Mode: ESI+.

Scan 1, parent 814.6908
(91.0540,0.13) C7H7+
(93.0697,0.23) C7H9+
(95.0854,0.53) C7H11+
(97.1011,0.21) C7H13+
(107.0855,0.25) C8H11+
(109.1012,0.39) C8H13+
(111.1168,0.12) C8H15+
(119.0856,0.17) C9H11+
(121.1013,0.64) C9H13+
(123.1169,0.28) C9H15+
(131.0856,0.12) C10H11+
(133.1012,0.20) C10H13+
(135.1170,0.46) C10H15+
(137.1328,0.19) C10H17+
(147.1170,0.13) C11H15+
(149.1327,0.25) C11H17+
(163.1484,0.16) C12H19+
(177.1639,0.14) C13H21+
(184.0735,1.00)
(191.1795,0.15) C14H23+
(203.1797,0.18) C15H23+
(209.1902,0.22) C14H25O+
(219.2110,0.19) C16H27+
(233.1905,0.12) C16H25O+
(237.2215,0.39) C16H29O+
(283.2271,0.34) C17H31O3+
(311.2584,0.46) C19H35O3+
(491.4099,0.15) C31H55O4+
(493.4255,0.73) C31H57O4+
(517.4254,0.48) C33H57O4+
(519.4413,0.53) C33H59O4+
(543.4409,0.89) C35H59O4+
(545.4562,0.93) C35H61O4+
(547.4727,0.98) C35H63O4+
(571.4723,0.52) C37H63O4+
(573.4874,0.30) C37H65O4+
What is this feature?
[M+NH4]+ of TG 48:5, C51H88O6 (rule-based lipid annotation). Retention time: 25.8 min.

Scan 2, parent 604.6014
(224.2374,0.05) C15H30N+
(236.2373,0.39) C16H30N+
(250.2533,0.02)
(252.2689,0.12) C17H34N+
(254.2481,0.07) C16H32NO+
(264.2685,1.00) C18H34N+
(282.2792,0.20) C18H36NO+
(340.3575,0.02)
(368.3888,0.01)
(586.5915,0.02)
(604.6024,0.02) C40H78NO2+ (precursor)
Which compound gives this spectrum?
[M+H-H2O]+ of Cer 40:1;O2, C40H79NO3 (rule-based lipid annotation). Sum composition; the individual chains are not resolved. Retention time: 24.4 min.

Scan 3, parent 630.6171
(95.0853,0.01)
(121.1013,0.01)
(236.2373,0.02)
(250.2531,0.12) C17H32N+
(252.2687,0.08) C17H34N+
(262.2529,1.00) C18H32N+
(264.2683,0.56) C18H34N+
(280.2634,0.20) C18H34NO+
(282.2791,0.11) C18H36NO+
(368.3887,0.02)
(612.6085,0.02)
(630.6189,0.01) C42H80NO2+ (precursor)
Which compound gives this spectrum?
Cer 42:2;O2, C42H81NO3, [M+H-H2O]+; ceramide by its class-specific fragments. Sum composition; the individual chains are not resolved. Retention time: 24.5 min.

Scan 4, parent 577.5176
(93.0696,0.03) C7H9+
(95.0853,0.35) C7H11+
(97.0647,0.01)
(97.1010,0.16) C7H13+
(99.0803,0.01)
(107.0854,0.04) C8H11+
(109.1011,0.25) C8H13+
(111.0806,0.01)
(111.1167,0.08) C8H15+
(113.0960,0.02) C7H13O+
(121.1012,0.12) C9H13+
(122.1045,0.01)
(123.1168,0.14) C9H15+
(125.1325,0.02) C9H17+
(135.1169,0.14) C10H15+
(136.1203,0.01)
(137.1326,0.07) C10H17+
(139.1121,0.01)
(149.1326,0.07) C11H17+
(151.1482,0.05) C11H19+
(153.1279,0.01)
(163.1483,0.04) C12H19+
(165.1639,0.04) C12H21+
(177.1640,0.02) C13H21+
(179.1797,0.01)
(191.1797,0.01)
(205.1957,0.01)
(219.2104,0.01)
(221.2264,0.02) C16H29+
(237.2208,0.02) C16H29O+
(238.2256,0.01)
(239.2372,0.12) C16H31O+
(247.2421,0.07) C18H31+
(265.2527,0.17) C18H33O+
(266.2567,0.01)
(577.5183,1.00) C37H69O4+ (precursor)
Which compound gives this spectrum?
The ion is C37H69O4+. Likely class: Glycerolipids. Confidence 1.00. Retention time: 25.6 min.

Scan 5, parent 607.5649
(95.0853,0.26) C7H11+
(97.1010,0.15) C7H13+
(99.0799,0.01)
(99.1160,0.01)
(109.1011,0.21) C8H13+
(111.1167,0.09) C8H15+
(123.1168,0.14) C9H15+
(125.1323,0.02) C9H17+
(127.1481,0.01)
(137.1326,0.06) C10H17+
(151.1482,0.03) C11H19+
(165.1632,0.01) C12H21+
(179.1801,0.01)
(193.1952,0.01) C14H25+
(239.2393,0.01)
(249.2581,0.04) C18H33+
(267.2683,0.13) C18H35O+
(310.3066,0.01)
(346.4236,0.01)
(426.7671,0.01)
(495.2714,0.01)
(607.5656,1.00) C39H75O4+ (precursor)
Which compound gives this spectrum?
The ion is C39H75O4+. Likely class: Glycerolipids. Confidence 1.00. Retention time: 25.1 min.

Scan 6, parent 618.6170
(236.2410,0.02)
(250.2599,0.36)
(252.2558,0.02)
(264.2681,0.55) C18H34N+
(268.2599,0.03)
(278.3351,0.01)
(282.2723,0.05)
(354.3983,0.04)
(368.4088,0.02)
(588.6094,0.17) C40H78NO+ loss of CH2O
(600.0570,0.06)
(600.6660,1.00)
Best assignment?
Head-group and chain ions give ceramide: Cer 18:1;O2/23:0, C41H81NO3, [M+H-H2O]+. Retention time: 24.8 min.

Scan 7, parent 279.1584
(93.9935,0.01)
(149.0234,1.00) C8H5O3+ loss of C8H18O
(157.0756,0.01)
(166.9219,0.01)
(209.9179,0.01)
(262.1794,0.05)
Annotation?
Ion C16H23O4+, likely [M+H]+ of C16H22O4; structure open. Likely class: Benzene and substituted derivatives. Confidence 0.93. Retention time: 25.5 min.
Structure candidates for C16H22O4 [M+H]+, most likely first: Diisobutyl phthalate, CC(C)COC(=O)c1ccccc1C(=O)OCC(C)C, p=0.29; Dibutyl phthalate, CCCCOC(=O)c1ccccc1C(=O)OCCCC, p=0.08; Octyl hydrogen phthalate, CCCCCCCCOC(=O)c1ccccc1C(=O)O, p=0.07; other, p=0.56

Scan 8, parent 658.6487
(252.2690,0.13) C17H34N+
(264.2686,1.00) C18H34N+
(282.2793,0.21) C18H36NO+
(292.3002,0.07) C20H38N+
(310.3110,0.02)
(640.6397,0.02)
(658.6506,0.02) C44H84NO2+ (precursor)
Which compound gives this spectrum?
[M+H-H2O]+ of Cer 18:1;O2/26:1, C44H85NO3 (rule-based lipid annotation). Retention time: 25.1 min.

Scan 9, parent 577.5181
(93.0697,0.03) C7H9+
(95.0854,0.33) C7H11+
(97.0651,0.01)
(97.1011,0.16) C7H13+
(99.0803,0.01)
(107.0855,0.03) C8H11+
(109.1012,0.26) C8H13+
(111.0806,0.01)
(111.1168,0.08) C8H15+
(113.0965,0.02) C7H13O+
(121.1013,0.11) C9H13+
(122.1046,0.01)
(123.1169,0.13) C9H15+
(125.1326,0.02) C9H17+
(135.1170,0.11) C10H15+
(137.1327,0.06) C10H17+
(139.1114,0.01)
(149.1327,0.07) C11H17+
(150.1341,0.01)
(151.1482,0.05) C11H19+
(153.1273,0.01)
(163.1485,0.04) C12H19+
(165.1642,0.04) C12H21+
(177.1636,0.02) C13H21+
(179.1801,0.01)
(181.1591,0.01)
(191.1793,0.01)
(195.1756,0.01)
(205.1954,0.01)
(221.2264,0.02) C16H29+
(237.2225,0.01)
(239.2374,0.13) C16H31O+
(247.2424,0.06) C18H31+
(265.2530,0.17) C18H33O+
(321.2803,0.01)
(577.5192,1.00) C37H69O4+ (precursor)
What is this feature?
The ion is C37H69O4+. Likely class: Glycerolipids. Confidence 1.00. Retention time: 25.7 min.

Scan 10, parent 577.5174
(93.0697,0.04) C7H9+
(95.0853,0.39) C7H11+
(96.0886,0.03)
(97.1009,0.18) C7H13+
(98.1045,0.02)
(99.0802,0.01)
(107.0855,0.05) C8H11+
(109.1011,0.28) C8H13+
(110.1046,0.02)
(111.0805,0.01)
(111.1167,0.09) C8H15+
(113.0960,0.02) C7H13O+
(121.1012,0.16) C9H13+
(122.1046,0.03)
(123.1168,0.15) C9H15+
(125.1324,0.02) C9H17+
(135.1169,0.17) C10H15+
(136.1203,0.03)
(137.1326,0.08) C10H17+
(149.1326,0.10) C11H17+
(150.1360,0.02)
(151.1482,0.06) C11H19+
(163.1481,0.05) C12H19+
(165.1638,0.04) C12H21+
(177.1636,0.02) C13H21+
(219.2108,0.02) C16H27+
(220.2140,0.01)
(221.2265,0.02) C16H29+
(237.2214,0.04) C16H29O+
(238.2247,0.04)
(239.2373,0.10) C16H31O+
(247.2421,0.07) C18H31+
(248.2448,0.01)
(265.2526,0.19) C18H33O+
(266.2566,0.03)
(577.5177,1.00) C37H69O4+ (precursor)
Identity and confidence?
The ion is C37H69O4+. Likely class: Glycerolipids. Confidence 1.00. Retention time: 25.3 min.

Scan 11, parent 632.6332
(236.2370,0.01)
(252.2686,0.12) C17H34N+
(264.2684,1.00) C18H34N+
(282.2791,0.20) C18H36NO+
(368.3891,0.02)
(614.6268,0.02)
(632.6354,0.03) C42H82NO2+ (precursor)
Annotation?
[M+H-H2O]+ of Cer 18:1;O2/24:0, C42H83NO3 (rule-based lipid annotation). Double-bond positions are not determined. Retention time: 25.4 min.

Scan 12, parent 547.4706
(91.0542,0.01)
(93.0697,0.18) C7H9+
(95.0853,0.53) C7H11+
(97.0647,0.03) C6H9O+
(97.1010,0.34) C7H13+
(99.0803,0.03) C6H11O+
(107.0854,0.19) C8H11+
(109.1011,0.32) C8H13+
(111.0805,0.07) C7H11O+
(111.1167,0.20) C8H15+
(113.0960,0.02)
(121.1012,0.66) C9H13+
(123.1168,0.27) C9H15+
(125.0960,0.03) C8H13O+
(125.1326,0.03)
(127.1116,0.03) C8H15O+
(133.1010,0.01)
(135.1169,0.60) C10H15+
(137.1326,0.22) C10H17+
(139.1120,0.04) C9H15O+
(141.1274,0.02)
(149.1326,0.27) C11H17+
(151.1482,0.05) C11H19+
(153.1274,0.08) C10H17O+
(155.1426,0.01)
(163.1482,0.10) C12H19+
(167.1429,0.03) C11H19O+
(177.1640,0.04) C13H21+
(181.1574,0.01)
(219.2108,0.28) C16H27+
(237.2214,0.54) C16H29O+
(293.2491,0.01)
(311.2580,0.03)
(547.4723,1.00) C35H63O4+ (precursor)
Identity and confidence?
The ion is C35H63O4+. Likely class: Glycerolipids. Confidence 0.97. Retention time: 24.4 min.

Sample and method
Species: Homo sapiens
Instrument: LTQ Orbitrap Velos
Sample metadata: treatment: mock infection; material: cultured cells (lipid extract); strain: Huh7 cell line; time: 48 h post infection; method: positive ion mode lipidomics, LC-MS/MS
Study: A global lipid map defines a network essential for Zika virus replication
Tags: lipidomics, Zika virus
